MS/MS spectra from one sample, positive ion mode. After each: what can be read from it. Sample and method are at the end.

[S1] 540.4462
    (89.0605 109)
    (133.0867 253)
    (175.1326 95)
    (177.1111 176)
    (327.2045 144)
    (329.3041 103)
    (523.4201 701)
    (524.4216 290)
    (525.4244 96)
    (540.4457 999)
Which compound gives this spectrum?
The ion is C28H62NO8+. Retention time: 440 s.
Peak assignments: m/z 540.4457 C28H62NO8+ (precursor); m/z 523.4201 C28H59O8+ (loss of NH3); m/z 327.2045 C14H31O8+; m/z 175.1326 C9H19O3+

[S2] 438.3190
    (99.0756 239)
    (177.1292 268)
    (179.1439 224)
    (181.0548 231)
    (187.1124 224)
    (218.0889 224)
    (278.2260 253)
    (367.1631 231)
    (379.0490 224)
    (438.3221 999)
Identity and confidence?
[M+H]+ of CAR 18:3;O, C25H43NO5 (rule-based lipid annotation). Retention time: 297 s.
Peak assignments: m/z 438.3221 C25H44NO5+ (precursor); m/z 187.1124 C13H15O+; m/z 179.1439 C12H19O+; m/z 177.1292 C12H17O+

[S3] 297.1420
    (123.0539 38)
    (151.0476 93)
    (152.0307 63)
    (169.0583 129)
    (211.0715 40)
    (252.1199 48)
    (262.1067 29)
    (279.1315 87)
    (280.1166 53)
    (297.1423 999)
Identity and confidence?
C12H22N2NaO5+; most likely C12H22N2O5 as [M+Na]+. No structure assigned. Retention time: 119 s.
Possible structures for C12H22N2O5 [M+Na]+ (probability): N(2)-(3-hydroxy-3-methylhexanoyl)-glutamine, CCCC(C)(O)CC(=O)NC(CCC(N)=O)C(=O)O: 0.30; 5-amino-2-(3-hydroxyheptanoylamino)-5-oxopentanoic acid, CCCCC(O)CC(=O)NC(CCC(N)=O)C(=O)O (in silico): 0.05; something else: 0.65
Peak assignments: m/z 297.1423 C12H22N2NaO5+ (precursor); m/z 280.1166 C12H19NNaO5+ (loss of NH3); m/z 279.1315 C12H20N2NaO4+ (loss of H2O); m/z 252.1199 C11H19NNaO4+ (loss of CH3NO); m/z 169.0583 C5H10N2NaO3+; m/z 152.0307 C5H7NNaO3+; m/z 151.0476 C5H8N2NaO2+

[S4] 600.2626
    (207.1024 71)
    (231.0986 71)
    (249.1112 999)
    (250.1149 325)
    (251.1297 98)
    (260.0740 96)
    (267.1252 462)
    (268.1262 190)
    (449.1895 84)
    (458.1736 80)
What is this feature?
The ion is C28H42NO13+. Retention time: 165 s.
Peak assignments: m/z 251.1297 C14H19O4+; m/z 249.1112 C14H17O4+; m/z 207.1024 C12H15O3+

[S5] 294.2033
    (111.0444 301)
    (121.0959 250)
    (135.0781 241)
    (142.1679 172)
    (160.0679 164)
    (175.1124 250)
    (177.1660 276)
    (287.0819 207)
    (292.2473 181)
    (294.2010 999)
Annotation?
The ion is C15H29NNaO3+. Another ion of the same compound would help confirm this. Retention time: 343 s.
Peak assignments: m/z 294.2010 C15H29NNaO3+ (precursor); m/z 177.1660 C13H21+; m/z 175.1124 C12H15O+; m/z 135.0781 C7H12NaO+; m/z 111.0444 C6H7O2+

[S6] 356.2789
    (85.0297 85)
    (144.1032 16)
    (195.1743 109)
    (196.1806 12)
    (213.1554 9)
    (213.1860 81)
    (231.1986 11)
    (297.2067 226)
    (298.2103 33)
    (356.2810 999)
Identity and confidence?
The ion is C20H38NO4+. Retention time: 302 s.
Peak assignments: m/z 356.2810 C20H38NO4+ (precursor); m/z 297.2067 C17H29O4+ (loss of C3H9N); m/z 213.1860 C13H25O2+; m/z 195.1743 C13H23O+; m/z 144.1032 C7H14NO2+; m/z 85.0297 C4H5O2+

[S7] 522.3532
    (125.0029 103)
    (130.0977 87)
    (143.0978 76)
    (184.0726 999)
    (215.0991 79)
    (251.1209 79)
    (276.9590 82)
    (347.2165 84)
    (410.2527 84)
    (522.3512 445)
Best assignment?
The ion is C26H53NO7P+. Retention time: 357 s.
Peak assignments: m/z 522.3512 C26H53NO7P+ (precursor); m/z 184.0726 C5H15NO4P+

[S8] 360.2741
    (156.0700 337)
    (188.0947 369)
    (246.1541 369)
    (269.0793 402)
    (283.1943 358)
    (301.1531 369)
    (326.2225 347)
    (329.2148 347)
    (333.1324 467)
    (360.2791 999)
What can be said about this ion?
Unknown. Retention time: 227 s.

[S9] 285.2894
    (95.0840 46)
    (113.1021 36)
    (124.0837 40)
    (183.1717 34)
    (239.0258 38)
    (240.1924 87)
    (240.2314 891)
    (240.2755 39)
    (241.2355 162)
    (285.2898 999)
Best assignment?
C17H37N2O+; most likely C17H36N2O as [M+H]+. No structure assigned. Retention time: 279 s.
Peak assignments: m/z 285.2898 C17H37N2O+ (precursor); m/z 240.2314 C15H30NO+ (loss of C2H7N); m/z 95.0840 C7H11+

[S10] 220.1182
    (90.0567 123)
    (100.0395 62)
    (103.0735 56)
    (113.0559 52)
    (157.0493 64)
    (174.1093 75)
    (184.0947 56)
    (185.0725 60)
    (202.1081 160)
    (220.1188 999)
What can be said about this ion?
C9H18NO5+; most likely C9H17NO5 as [M+H]+. No structure assigned. Retention time: 52 s.
Possible structures for C9H17NO5 [M+H]+ (probability): pantothenic acid, CC(C)(CO)C(O)C(=O)NCCC(=O)O: 0.43; something else: 0.57
Peak assignments: m/z 220.1188 C9H18NO5+ (precursor); m/z 202.1081 C9H16NO4+ (loss of H2O); m/z 157.0493 C7H9O4+ (loss of C2H9NO); m/z 103.0735 C5H11O2+; m/z 100.0395 C4H6NO2+; m/z 90.0567 C3H8NO2+

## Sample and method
Sample origin: Homo sapiens
MS platform: maXis
Sample: time: Week 10; clinical group: healthy; material: skin swab, armpit; method: reverse phase C18, positive ESI, Maxis Impact II
Title: Lululemon clothes study
